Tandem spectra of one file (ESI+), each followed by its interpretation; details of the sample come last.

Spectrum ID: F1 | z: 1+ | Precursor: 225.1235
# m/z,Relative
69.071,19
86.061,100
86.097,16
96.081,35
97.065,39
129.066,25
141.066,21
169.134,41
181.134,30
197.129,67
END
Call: Composition C11H17N2O3+; not identified further. Estimated probability 1.00. Observed at 7 s.
Peak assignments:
- 69.071: C5H9+
- 86.061: C4H8NO+
- 86.097: C5H12N+
- 96.081: C6H10N+
- 97.065: C6H9O+
- 129.066: C5H9N2O2+
- 141.066: C6H9N2O2+
- 169.134: C9H17N2O+
- 181.134: C10H17N2O+
- 197.129: C10H17N2O2+

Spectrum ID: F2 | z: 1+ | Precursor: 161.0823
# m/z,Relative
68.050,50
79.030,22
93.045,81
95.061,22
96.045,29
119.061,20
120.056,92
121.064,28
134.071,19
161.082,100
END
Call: Composition C8H9N4+; not identified further. Estimated probability 1.00. Observed at 8 s.
Peak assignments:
- 68.050: C4H6N+
- 79.030: C4H3N2+
- 93.045: C5H5N2+
- 95.061: C5H7N2+
- 119.061: C7H7N2+
- 120.056: C6H6N3+
- 121.064: C6H7N3+•
- 134.071: C7H8N3+
- 161.082: C8H9N4+ (precursor)

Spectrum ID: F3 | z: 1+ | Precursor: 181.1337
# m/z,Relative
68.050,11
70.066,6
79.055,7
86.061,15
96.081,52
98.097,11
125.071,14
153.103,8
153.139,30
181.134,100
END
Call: Composition C10H17N2O+; not identified further. Estimated probability 0.99. Observed at 8 s.
Peak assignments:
- 68.050: C4H6N+
- 70.066: C4H8N+
- 79.055: C6H7+
- 86.061: C4H8NO+
- 96.081: C6H10N+
- 98.097: C6H12N+
- 125.071: C6H9N2O+
- 153.103: C8H13N2O+
- 153.139: C9H17N2+
- 181.134: C10H17N2O+ (precursor)

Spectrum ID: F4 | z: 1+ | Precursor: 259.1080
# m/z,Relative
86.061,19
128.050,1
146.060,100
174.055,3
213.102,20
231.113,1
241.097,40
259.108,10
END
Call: Composition C14H15N2O3+; not identified further. Estimated probability 1.00. Observed at 13 s.
Peak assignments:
- 86.061: C4H8NO+
- 146.060: C9H8NO+
- 213.102: C13H13N2O+
- 241.097: C14H13N2O2+
- 259.108: C14H15N2O3+ (precursor)
Chance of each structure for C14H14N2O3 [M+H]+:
- O=C1C(=Cc2ccccc2)NC(=O)C2(O)CCCN12 (0.14)
- O=C1CCCN1C(=O)Cc1c[nH]c2ccc(O)cc12 (in silico) (0.05)
- none of these (0.81)

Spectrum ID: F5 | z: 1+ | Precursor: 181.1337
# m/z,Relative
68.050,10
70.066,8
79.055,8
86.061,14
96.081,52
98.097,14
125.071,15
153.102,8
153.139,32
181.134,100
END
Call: Composition C10H17N2O+; not identified further. Estimated probability 0.99. Observed at 13 s.
Peak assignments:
- 68.050: C4H6N+
- 70.066: C4H8N+
- 79.055: C6H7+
- 86.061: C4H8NO+
- 96.081: C6H10N+
- 98.097: C6H12N+
- 125.071: C6H9N2O+
- 153.102: C8H13N2O+
- 153.139: C9H17N2+
- 181.134: C10H17N2O+ (precursor)

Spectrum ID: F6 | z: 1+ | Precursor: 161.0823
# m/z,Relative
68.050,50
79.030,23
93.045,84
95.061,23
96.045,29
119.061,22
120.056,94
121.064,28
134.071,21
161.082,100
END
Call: Composition C8H9N4+; not identified further. Estimated probability 1.00. Observed at 14 s.
Peak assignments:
- 68.050: C4H6N+
- 79.030: C4H3N2+
- 93.045: C5H5N2+
- 95.061: C5H7N2+
- 119.061: C7H7N2+
- 120.056: C6H6N3+
- 121.064: C6H7N3+•
- 134.071: C7H8N3+
- 161.082: C8H9N4+ (precursor)

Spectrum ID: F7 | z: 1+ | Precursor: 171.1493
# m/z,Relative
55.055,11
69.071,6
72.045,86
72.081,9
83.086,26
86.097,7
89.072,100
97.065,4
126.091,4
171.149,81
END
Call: Ion C9H19N2O+, likely [M+H]+ of C9H18N2O; structure open. Estimated probability 0.94. Observed at 14 s.
Peak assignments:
- 55.055: C4H7+
- 69.071: C5H9+
- 72.045: C3H6NO+
- 72.081: C4H10N+
- 83.086: C6H11+
- 86.097: C5H12N+
- 89.072: C3H9N2O+
- 171.149: C9H19N2O+ (precursor)
Chance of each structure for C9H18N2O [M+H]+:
- 3-Cyclohexyl-1,1-dimethylurea, CN(C)C(=O)NC1CCCCC1 (0.24)
- none of these (0.76)

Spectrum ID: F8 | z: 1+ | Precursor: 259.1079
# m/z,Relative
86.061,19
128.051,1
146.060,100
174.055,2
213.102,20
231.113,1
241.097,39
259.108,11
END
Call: Composition C14H15N2O3+; not identified further. Estimated probability 1.00. Observed at 18 s.
Peak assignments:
- 86.061: C4H8NO+
- 146.060: C9H8NO+
- 213.102: C13H13N2O+
- 241.097: C14H13N2O2+
- 259.108: C14H15N2O3+ (precursor)
Chance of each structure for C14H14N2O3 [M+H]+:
- O=C1C(=Cc2ccccc2)NC(=O)C2(O)CCCN12 (0.14)
- O=C1CCCN1C(=O)Cc1c[nH]c2ccc(O)cc12 (in silico) (0.05)
- none of these (0.81)

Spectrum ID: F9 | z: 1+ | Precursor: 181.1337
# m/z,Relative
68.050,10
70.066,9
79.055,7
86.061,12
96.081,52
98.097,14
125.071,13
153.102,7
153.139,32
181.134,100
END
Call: Composition C10H17N2O+; not identified further. Estimated probability 0.99. Observed at 19 s.
Peak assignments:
- 68.050: C4H6N+
- 70.066: C4H8N+
- 79.055: C6H7+
- 86.061: C4H8NO+
- 96.081: C6H10N+
- 98.097: C6H12N+
- 125.071: C6H9N2O+
- 153.102: C8H13N2O+
- 153.139: C9H17N2+
- 181.134: C10H17N2O+ (precursor)

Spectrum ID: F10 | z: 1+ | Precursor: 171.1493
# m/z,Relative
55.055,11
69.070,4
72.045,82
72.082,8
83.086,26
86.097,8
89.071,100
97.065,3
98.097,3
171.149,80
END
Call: Ion C9H19N2O+, likely [M+H]+ of C9H18N2O; structure open. Estimated probability 0.94. Observed at 19 s.
Peak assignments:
- 55.055: C4H7+
- 69.070: C5H9+
- 72.045: C3H6NO+
- 72.082: C4H10N+
- 83.086: C6H11+
- 86.097: C5H12N+
- 89.071: C3H9N2O+
- 171.149: C9H19N2O+ (precursor)
Chance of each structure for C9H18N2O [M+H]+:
- 3-Cyclohexyl-1,1-dimethylurea, CN(C)C(=O)NC1CCCCC1 (0.24)
- none of these (0.76)

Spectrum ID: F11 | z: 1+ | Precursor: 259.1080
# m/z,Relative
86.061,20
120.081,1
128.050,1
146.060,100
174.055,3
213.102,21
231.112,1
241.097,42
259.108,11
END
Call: Composition C14H15N2O3+; not identified further. Estimated probability 1.00. Observed at 24 s.
Peak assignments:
- 86.061: C4H8NO+
- 146.060: C9H8NO+
- 213.102: C13H13N2O+
- 241.097: C14H13N2O2+
- 259.108: C14H15N2O3+ (precursor)
Chance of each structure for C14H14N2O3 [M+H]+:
- O=C1C(=Cc2ccccc2)NC(=O)C2(O)CCCN12 (0.14)
- O=C1CCCN1C(=O)Cc1c[nH]c2ccc(O)cc12 (in silico) (0.05)
- none of these (0.81)

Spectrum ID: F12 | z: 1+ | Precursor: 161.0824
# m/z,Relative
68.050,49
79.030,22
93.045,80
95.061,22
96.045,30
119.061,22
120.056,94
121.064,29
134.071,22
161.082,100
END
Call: Composition C8H9N4+; not identified further. Estimated probability 1.00. Observed at 24 s.
Peak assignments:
- 68.050: C4H6N+
- 79.030: C4H3N2+
- 93.045: C5H5N2+
- 95.061: C5H7N2+
- 119.061: C7H7N2+
- 120.056: C6H6N3+
- 121.064: C6H7N3+•
- 134.071: C7H8N3+
- 161.082: C8H9N4+ (precursor)

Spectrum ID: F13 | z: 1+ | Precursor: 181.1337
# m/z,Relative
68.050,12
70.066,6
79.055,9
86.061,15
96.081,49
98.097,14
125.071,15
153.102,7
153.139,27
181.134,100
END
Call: Composition C10H17N2O+; not identified further. Estimated probability 0.99. Observed at 24 s.
Peak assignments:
- 68.050: C4H6N+
- 70.066: C4H8N+
- 79.055: C6H7+
- 86.061: C4H8NO+
- 96.081: C6H10N+
- 98.097: C6H12N+
- 125.071: C6H9N2O+
- 153.102: C8H13N2O+
- 153.139: C9H17N2+
- 181.134: C10H17N2O+ (precursor)

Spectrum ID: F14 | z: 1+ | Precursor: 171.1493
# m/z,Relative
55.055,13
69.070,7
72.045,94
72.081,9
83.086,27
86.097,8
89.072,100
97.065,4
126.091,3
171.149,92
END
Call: Ion C9H19N2O+, likely [M+H]+ of C9H18N2O; structure open. Estimated probability 0.94. Observed at 24 s.
Peak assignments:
- 55.055: C4H7+
- 69.070: C5H9+
- 72.045: C3H6NO+
- 72.081: C4H10N+
- 83.086: C6H11+
- 86.097: C5H12N+
- 89.072: C3H9N2O+
- 171.149: C9H19N2O+ (precursor)
Chance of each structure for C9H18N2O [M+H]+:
- 3-Cyclohexyl-1,1-dimethylurea, CN(C)C(=O)NC1CCCCC1 (0.24)
- none of these (0.76)

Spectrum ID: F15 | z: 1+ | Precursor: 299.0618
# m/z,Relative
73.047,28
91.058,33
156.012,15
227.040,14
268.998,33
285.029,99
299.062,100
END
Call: No annotation. Observed at 28 s.

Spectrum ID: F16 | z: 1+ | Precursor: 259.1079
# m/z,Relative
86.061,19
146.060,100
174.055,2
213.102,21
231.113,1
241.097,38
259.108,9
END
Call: Composition C14H15N2O3+; not identified further. Estimated probability 1.00. Observed at 29 s.
Peak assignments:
- 86.061: C4H8NO+
- 146.060: C9H8NO+
- 213.102: C13H13N2O+
- 241.097: C14H13N2O2+
- 259.108: C14H15N2O3+ (precursor)
Chance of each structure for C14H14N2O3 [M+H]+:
- O=C1C(=Cc2ccccc2)NC(=O)C2(O)CCCN12 (0.14)
- O=C1CCCN1C(=O)Cc1c[nH]c2ccc(O)cc12 (in silico) (0.05)
- none of these (0.81)

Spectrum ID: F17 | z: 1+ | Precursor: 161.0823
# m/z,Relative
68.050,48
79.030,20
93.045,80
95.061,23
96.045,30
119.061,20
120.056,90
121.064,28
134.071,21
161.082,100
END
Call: Composition C8H9N4+; not identified further. Estimated probability 1.00. Observed at 29 s.
Peak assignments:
- 68.050: C4H6N+
- 79.030: C4H3N2+
- 93.045: C5H5N2+
- 95.061: C5H7N2+
- 119.061: C7H7N2+
- 120.056: C6H6N3+
- 121.064: C6H7N3+•
- 134.071: C7H8N3+
- 161.082: C8H9N4+ (precursor)

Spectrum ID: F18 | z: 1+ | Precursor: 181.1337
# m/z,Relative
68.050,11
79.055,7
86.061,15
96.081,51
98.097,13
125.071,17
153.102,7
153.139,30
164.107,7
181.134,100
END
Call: Composition C10H17N2O+; not identified further. Estimated probability 0.99. Observed at 29 s.
Peak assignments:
- 68.050: C4H6N+
- 79.055: C6H7+
- 86.061: C4H8NO+
- 96.081: C6H10N+
- 98.097: C6H12N+
- 125.071: C6H9N2O+
- 153.102: C8H13N2O+
- 153.139: C9H17N2+
- 164.107: C10H14NO+
- 181.134: C10H17N2O+ (precursor)

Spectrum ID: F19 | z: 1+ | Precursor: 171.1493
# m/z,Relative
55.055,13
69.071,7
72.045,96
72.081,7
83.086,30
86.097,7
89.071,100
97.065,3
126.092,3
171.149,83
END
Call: Ion C9H19N2O+, likely [M+H]+ of C9H18N2O; structure open. Estimated probability 0.94. Observed at 29 s.
Peak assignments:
- 55.055: C4H7+
- 69.071: C5H9+
- 72.045: C3H6NO+
- 72.081: C4H10N+
- 83.086: C6H11+
- 86.097: C5H12N+
- 89.071: C3H9N2O+
- 171.149: C9H19N2O+ (precursor)
Chance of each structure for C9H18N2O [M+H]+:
- 3-Cyclohexyl-1,1-dimethylurea, CN(C)C(=O)NC1CCCCC1 (0.24)
- none of these (0.76)

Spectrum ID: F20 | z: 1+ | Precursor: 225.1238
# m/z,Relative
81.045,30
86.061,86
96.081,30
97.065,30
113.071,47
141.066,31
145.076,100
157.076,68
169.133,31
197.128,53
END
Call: Composition C11H17N2O3+; not identified further. Estimated probability 0.94. Observed at 33 s.
Peak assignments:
- 81.045: C4H5N2+
- 86.061: C4H8NO+
- 96.081: C6H10N+
- 97.065: C6H9O+
- 113.071: C5H9N2O+
- 141.066: C6H9N2O2+
- 145.076: C9H9N2+
- 157.076: C10H9N2+
- 169.133: C9H17N2O+
- 197.128: C10H17N2O2+

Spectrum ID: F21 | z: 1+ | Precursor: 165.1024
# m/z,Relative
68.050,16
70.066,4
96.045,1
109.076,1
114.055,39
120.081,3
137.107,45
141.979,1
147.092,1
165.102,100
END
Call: Composition C9H13N2O+; not identified further. Estimated probability 0.94. Observed at 33 s.
Peak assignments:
- 68.050: C4H6N+
- 70.066: C4H8N+
- 120.081: C8H10N+
- 137.107: C8H13N2+
- 165.102: C9H13N2O+ (precursor)

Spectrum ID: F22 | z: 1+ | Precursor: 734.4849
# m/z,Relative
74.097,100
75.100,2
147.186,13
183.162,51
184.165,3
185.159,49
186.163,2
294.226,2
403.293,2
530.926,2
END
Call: No annotation. Observed at 34 s.

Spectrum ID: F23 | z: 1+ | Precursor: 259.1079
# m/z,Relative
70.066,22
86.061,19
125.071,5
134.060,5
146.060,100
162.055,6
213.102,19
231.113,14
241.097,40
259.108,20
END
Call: Composition C14H15N2O3+; not identified further. Estimated probability 1.00. Observed at 34 s.
Peak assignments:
- 70.066: C4H8N+
- 86.061: C4H8NO+
- 125.071: C6H9N2O+
- 134.060: C8H8NO+
- 146.060: C9H8NO+
- 162.055: C9H8NO2+
- 213.102: C13H13N2O+
- 231.113: C13H15N2O2+
- 241.097: C14H13N2O2+
- 259.108: C14H15N2O3+ (precursor)
Chance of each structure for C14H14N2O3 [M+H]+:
- O=C1C(=Cc2ccccc2)NC(=O)C2(O)CCCN12 (0.14)
- O=C1CCCN1C(=O)Cc1c[nH]c2ccc(O)cc12 (in silico) (0.05)
- none of these (0.81)

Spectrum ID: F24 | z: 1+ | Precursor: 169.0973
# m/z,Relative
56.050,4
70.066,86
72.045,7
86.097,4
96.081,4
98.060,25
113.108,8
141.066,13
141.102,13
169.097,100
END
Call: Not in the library, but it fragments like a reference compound (C=CC(=O)NC(=O)C1CCCCN1) offset by -14.0157 = -CH2. Formula C8H12N2O2, [M+H]+. The formula is firmer than the structure. Observed at 36 s.
Peak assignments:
- 56.050: C3H6N+
- 70.066: C4H8N+
- 98.060: C5H8NO+
- 141.066: C6H9N2O2+
- 141.102: C7H13N2O+
- 169.097: C8H13N2O2+ (precursor)

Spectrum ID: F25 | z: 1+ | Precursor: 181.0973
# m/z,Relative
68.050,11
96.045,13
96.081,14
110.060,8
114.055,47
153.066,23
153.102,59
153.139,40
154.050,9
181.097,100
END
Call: Composition C9H13N2O2+; not identified further. Estimated probability 0.99. Observed at 37 s.
Peak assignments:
- 68.050: C4H6N+
- 96.045: C5H6NO+
- 96.081: C6H10N+
- 110.060: C6H8NO+
- 114.055: C5H8NO2+
- 153.066: C7H9N2O2+
- 153.102: C8H13N2O+
- 181.097: C9H13N2O2+ (precursor)

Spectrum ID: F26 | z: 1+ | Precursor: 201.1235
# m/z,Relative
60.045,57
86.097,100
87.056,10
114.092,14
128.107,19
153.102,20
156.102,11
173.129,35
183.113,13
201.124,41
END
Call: Ion C9H17N2O3+, likely [M+H]+ of C9H16N2O3; structure open. Likely class: Carboxylic acids and derivatives. Estimated probability 0.90. Observed at 38 s.
Peak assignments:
- 60.045: C2H6NO+
- 86.097: C5H12N+
- 87.056: C3H7N2O+
- 114.092: C6H12NO+
- 128.107: C7H14NO+
- 153.102: C8H13N2O+
- 156.102: C8H14NO2+
- 173.129: C8H17N2O2+
- 183.113: C9H15N2O2+
- 201.124: C9H17N2O3+ (precursor)
Chance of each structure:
- CC(C)CC1N=C(O)C(CO)N=C1O as [M+H]+ (0.30)
- Cyclo-(Ile-Ser), CCC(C)C1NC(=O)C(CO)NC1=O as [M+H]+ (0.14)
- Serylleucine, CC(C)CC(NC(=O)C(N)CO)C(=O)O as [M+H-H2O]+ (0.05)
- none of these (0.51)

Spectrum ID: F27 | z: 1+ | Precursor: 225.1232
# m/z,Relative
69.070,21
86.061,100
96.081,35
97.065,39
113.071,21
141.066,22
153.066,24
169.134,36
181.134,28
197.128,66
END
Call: Composition C11H17N2O3+; not identified further. Estimated probability 1.00. Observed at 38 s.
Peak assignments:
- 69.070: C5H9+
- 86.061: C4H8NO+
- 96.081: C6H10N+
- 97.065: C6H9O+
- 113.071: C5H9N2O+
- 141.066: C6H9N2O2+
- 153.066: C7H9N2O2+
- 169.134: C9H17N2O+
- 181.134: C10H17N2O+
- 197.128: C10H17N2O2+

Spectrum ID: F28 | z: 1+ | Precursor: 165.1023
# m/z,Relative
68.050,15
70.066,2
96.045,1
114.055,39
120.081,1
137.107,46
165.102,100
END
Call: Composition C9H13N2O+; not identified further. Estimated probability 0.94. Observed at 38 s.
Peak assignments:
- 68.050: C4H6N+
- 70.066: C4H8N+
- 137.107: C8H13N2+
- 165.102: C9H13N2O+ (precursor)

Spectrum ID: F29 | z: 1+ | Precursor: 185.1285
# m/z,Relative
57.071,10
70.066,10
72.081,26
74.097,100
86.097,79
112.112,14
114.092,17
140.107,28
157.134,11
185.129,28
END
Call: Composition C9H17N2O2+; not identified further. Likely class: Carboxylic acids and derivatives. Estimated probability 1.00. Observed at 38 s.
Peak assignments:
- 57.071: C4H9+
- 70.066: C4H8N+
- 72.081: C4H10N+
- 74.097: C4H12N+
- 86.097: C5H12N+
- 112.112: C7H14N+
- 114.092: C6H12NO+
- 140.107: C8H14NO+
- 157.134: C8H17N2O+
- 185.129: C9H17N2O2+ (precursor)
Chance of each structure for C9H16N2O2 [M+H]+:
- 3-methyl-6-(2-methylpropyl)piperazine-2,5-dione, CC(C)CC1NC(=O)C(C)NC1=O (0.16)
- 3-[(2S)-Butan-2-yl]-6-methylpiperazine-2,5-dione, CCC(C)C1NC(=O)C(C)NC1=O (0.08)
- none of these (0.76)

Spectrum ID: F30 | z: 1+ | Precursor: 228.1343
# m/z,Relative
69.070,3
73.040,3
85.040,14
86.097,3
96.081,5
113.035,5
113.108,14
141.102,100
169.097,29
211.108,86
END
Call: Ion C10H18N3O3+, likely [M+H]+ of C10H17N3O3; structure open. Likely class: Carboxylic acids and derivatives. Estimated probability 0.90. Observed at 39 s.
Peak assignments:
- 85.040: C3H5N2O+
- 96.081: C6H10N+
- 113.035: C4H5N2O2+
- 113.108: C6H13N2+
- 141.102: C7H13N2O+
- 169.097: C8H13N2O2+
- 211.108: C10H15N2O3+
Chance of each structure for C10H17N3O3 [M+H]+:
- Cordycedipeptide A, CCC(C)C1NC(=O)C(CC(N)=O)NC1=O (0.39)
- CC(C)CC1NC(=O)C(CC(N)=O)NC1=O (0.20)
- none of these (0.41)

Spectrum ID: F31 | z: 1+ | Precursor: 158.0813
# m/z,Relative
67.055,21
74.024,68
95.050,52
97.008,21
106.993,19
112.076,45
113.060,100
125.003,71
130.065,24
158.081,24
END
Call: Composition C7H12NO3+; not identified further. Estimated probability 0.98. Observed at 39 s.
Peak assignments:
- 67.055: C5H7+
- 74.024: C2H4NO2+
- 95.050: C6H7O+
- 112.076: C6H10NO+
- 113.060: C6H9O2+
- 158.081: C7H12NO3+ (precursor)

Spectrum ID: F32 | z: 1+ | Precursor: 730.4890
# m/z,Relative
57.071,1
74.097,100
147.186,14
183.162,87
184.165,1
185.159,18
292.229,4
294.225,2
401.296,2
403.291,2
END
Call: No confident match or formula. Observed at 39 s.

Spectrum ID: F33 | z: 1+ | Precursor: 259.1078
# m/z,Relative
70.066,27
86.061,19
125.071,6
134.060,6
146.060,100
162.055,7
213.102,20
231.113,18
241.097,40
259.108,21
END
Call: Ion C14H15N2O3+, likely [M+H]+ of C14H14N2O3; structure open. Estimated probability 0.80. Observed at 40 s.
Peak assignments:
- 70.066: C4H8N+
- 86.061: C4H8NO+
- 125.071: C6H9N2O+
- 134.060: C8H8NO+
- 146.060: C9H8NO+
- 162.055: C9H8NO2+
- 213.102: C13H13N2O+
- 231.113: C13H15N2O2+
- 241.097: C14H13N2O2+
- 259.108: C14H15N2O3+ (precursor)
Chance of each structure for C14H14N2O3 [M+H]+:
- O=C1NC(=Cc2ccc(O)cc2)C(=O)N2CCCC12 (in silico) (0.13)
- O=C1C(=Cc2ccccc2)NC(=O)C2(O)CCCN12 (0.03)
- none of these (0.84)

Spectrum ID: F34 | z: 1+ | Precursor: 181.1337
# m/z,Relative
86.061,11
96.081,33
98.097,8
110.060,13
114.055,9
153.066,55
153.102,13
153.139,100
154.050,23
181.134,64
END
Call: Composition C10H17N2O+; not identified further. Estimated probability 0.99. Observed at 40 s.
Peak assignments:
- 86.061: C4H8NO+
- 96.081: C6H10N+
- 98.097: C6H12N+
- 110.060: C6H8NO+
- 153.102: C8H13N2O+
- 153.139: C9H17N2+
- 181.134: C10H17N2O+ (precursor)

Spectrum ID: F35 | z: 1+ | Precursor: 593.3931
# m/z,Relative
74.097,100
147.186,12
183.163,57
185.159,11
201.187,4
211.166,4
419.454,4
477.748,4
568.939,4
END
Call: Unknown. Observed at 40 s.

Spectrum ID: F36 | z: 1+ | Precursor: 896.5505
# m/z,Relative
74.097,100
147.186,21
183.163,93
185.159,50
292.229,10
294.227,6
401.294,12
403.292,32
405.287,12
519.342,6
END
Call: Unknown. Observed at 41 s.

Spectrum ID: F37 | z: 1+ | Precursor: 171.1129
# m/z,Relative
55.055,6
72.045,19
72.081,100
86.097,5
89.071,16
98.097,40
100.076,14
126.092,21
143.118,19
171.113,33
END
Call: Composition C8H15N2O2+; not identified further. Likely class: Carboxylic acids and derivatives. Estimated probability 1.00. Observed at 42 s.
Peak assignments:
- 55.055: C4H7+
- 72.045: C3H6NO+
- 72.081: C4H10N+
- 86.097: C5H12N+
- 89.071: C3H9N2O+
- 98.097: C6H12N+
- 100.076: C5H10NO+
- 126.092: C7H12NO+
- 143.118: C7H15N2O+
- 171.113: C8H15N2O2+ (precursor)

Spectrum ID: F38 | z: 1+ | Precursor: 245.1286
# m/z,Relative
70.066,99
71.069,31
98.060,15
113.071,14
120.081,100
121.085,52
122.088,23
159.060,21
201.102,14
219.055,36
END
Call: Composition C14H17N2O2+; not identified further. Likely class: Carboxylic acids and derivatives. Estimated probability 0.99. Observed at 42 s.
Peak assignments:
- 70.066: C4H8N+
- 98.060: C5H8NO+
- 113.071: C5H9N2O+
- 120.081: C8H10N+
- 201.102: C12H13N2O+

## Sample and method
Organism or sample type: Bacillus subtilis
Treatment: asulam
Project: ChemProp2-Xenobiotic Metabolism
